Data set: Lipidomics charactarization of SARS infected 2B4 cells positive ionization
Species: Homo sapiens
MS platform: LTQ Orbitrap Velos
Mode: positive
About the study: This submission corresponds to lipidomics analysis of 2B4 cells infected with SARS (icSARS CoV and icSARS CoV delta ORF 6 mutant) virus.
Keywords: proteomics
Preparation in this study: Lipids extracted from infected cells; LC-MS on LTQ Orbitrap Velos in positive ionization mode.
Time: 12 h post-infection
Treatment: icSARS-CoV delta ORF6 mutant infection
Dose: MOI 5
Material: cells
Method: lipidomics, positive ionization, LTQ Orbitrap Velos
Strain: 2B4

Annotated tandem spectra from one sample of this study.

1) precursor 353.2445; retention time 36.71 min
241.120	149 <C16H17O2+>
261.254	56
284.840	56
297.183	999 <C20H25O2+ (C4H8 lost)>
Best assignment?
Ion formula C24H33O2+; adduct and structure open. (p = 0.96)

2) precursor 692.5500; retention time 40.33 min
124.999	15
177.126	12
184.072	999 <C5H15NO4P+>
185.076	196
186.076	89
233.188	134 <C16H25O+>
234.192	74
692.553	12 <C38H79NO7P+ precursor>
What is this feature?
Level 3: PC O-30:0 | C38H78NO7P | [M+H]+.

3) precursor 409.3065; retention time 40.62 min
233.188	170 <C16H25O+>
239.141	159 <C17H19O+>
241.120	538 <C16H17O2+>
247.204	493 <C17H27O+>
296.211	425 <C21H28O+•>
297.183	590 <C20H25O2+>
309.219	233 <C22H29O+>
353.245	660 <C24H33O2+ (C4H8 lost)>
381.312	406 <C27H41O+ (CO lost)>
409.307	999 <C28H41O2+ precursor>
Best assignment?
Ion C28H41O2+, likely [M+H]+ of C28H40O2; structure open. (p = 0.78).
Possible structures for C28H40O2 [M+H]+ (probability): CC(C)(C)C1=CC(=C2C=C(C(C)(C)C)C(=O)C(C(C)(C)C)=C2)C=C(C(C)(C)C)C1=O, p=32%; CCCCC1=CC(=C2C=C(CCCC)C(=O)C(CCCC)=C2)C=C(CCCC)C1=O, p=7%; CCC(C)C1=CC(=C2C=C(C(C)CC)C(=O)C(C(C)CC)=C2)C=C(C(C)CC)C1=O, p=6%; CC(C)(C)C1=CC(=C2C=C(C(C)(C)C)C(=O)C(C(C)(C)C)=C2)C(=O)C(C(C)(C)C)=C1, p=3%; not listed, p=52%

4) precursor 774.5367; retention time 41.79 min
91.054	224 <C7H7+>
93.069	245 <C7H9+>
105.069	167 <C8H9+>
119.085	194 <C9H11+>
131.085	166 <C10H11+>
184.072	999 <C5H15NO4P+>
185.076	184
292.298	420 <C20H38N+>
385.271	392 <C25H37O3+>
390.273	234 <C20H41NO4P+>
What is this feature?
Ion formula C45H77NO7P+; adduct and structure open. (p = 0.99)

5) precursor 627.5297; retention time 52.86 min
91.054	209 <C7H7+>
95.085	416 <C7H11+>
105.069	214 <C8H9+>
109.100	235 <C8H13+>
119.085	260 <C9H11+>
133.100	188 <C10H13+>
293.224	212 <C22H29+>
311.234	395 <C22H31O+>
341.302	999 <C21H41O3+>
627.530	426 <C41H71O4+ precursor>
Identity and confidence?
Ion C41H71O4+, likely [M+H-H2O]+ of C41H72O5; structure open. (p = 0.95)

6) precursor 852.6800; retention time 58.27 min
95.085	11
104.106	15
124.999	48 <C2H6O4P+>
184.072	999 <C5H15NO4P+>
425.396	22
852.683	289 <C50H95NO7P+ precursor>
Identity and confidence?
Lipid: PC O-42:4 (C50H94NO7P, [M+H]+).

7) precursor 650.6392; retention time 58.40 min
95.085	185 <C7H11+>
97.100	125 <C7H13+>
109.100	132 <C8H13+>
254.282	102 <C17H36N+>
266.282	759 <C18H36N+>
268.298	242 <C18H38N+>
284.292	999 <C18H38NO+>
614.619	114 <C42H80NO+ (2 H2O lost)>
632.629	749 <C42H82NO2+ (H2O lost)>
650.639	838 <C42H84NO3+ precursor>
Which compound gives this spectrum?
Ion formula C42H84NO3+; adduct and structure open. (p = 1.00)

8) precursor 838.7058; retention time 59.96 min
95.085	18
184.072	79
252.267	19
264.267	132 <C18H34N+>
280.298	180 <C19H38N+>
292.298	999 <C20H38N+>
294.313	16
310.308	75 <C20H40NO+>
658.644	22
660.660	19
Identity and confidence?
Ion C50H96NO8+, likely [M+H]+ of C50H95NO8; structure open. (p = 0.98)

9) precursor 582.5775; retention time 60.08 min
102.091	21
270.277	36
298.308	999 <C19H40NO+>
311.292	890 <C20H39O2+>
316.319	63 <C19H42NO2+>
339.323	31
582.577	450 <C37H76NO3+ precursor>
What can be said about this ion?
Ion formula C37H76NO3+; adduct and structure open. (p = 0.95)

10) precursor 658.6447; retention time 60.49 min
95.085	11
121.100	10
264.267	101 <C18H34N+>
280.298	88 <C19H38N+>
282.277	15
292.298	999 <C20H38N+>
310.308	130 <C20H40NO+>
640.634	16
658.644	62 <C44H84NO2+ precursor>
What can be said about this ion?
Ion formula C44H84NO2+; adduct and structure open. (p = 1.00)

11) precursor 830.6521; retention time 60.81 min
95.085	10
104.107	10
124.999	16
184.072	999 <C5H15NO4P+>
185.075	114
186.076	18
690.641	169
Best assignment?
[M+H]+ of PC 39:1, C47H92NO8P (rule-based lipid annotation).

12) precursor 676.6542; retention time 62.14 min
95.085	19
97.100	11
109.100	11
121.100	18
135.116	13
184.072	12
264.266	22
280.297	264 <C19H38N+>
292.297	999 <C20H38N+>
310.308	138 <C20H40NO+>
What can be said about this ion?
Ion formula C44H86NO3+; adduct and structure open. (p = 1.00)
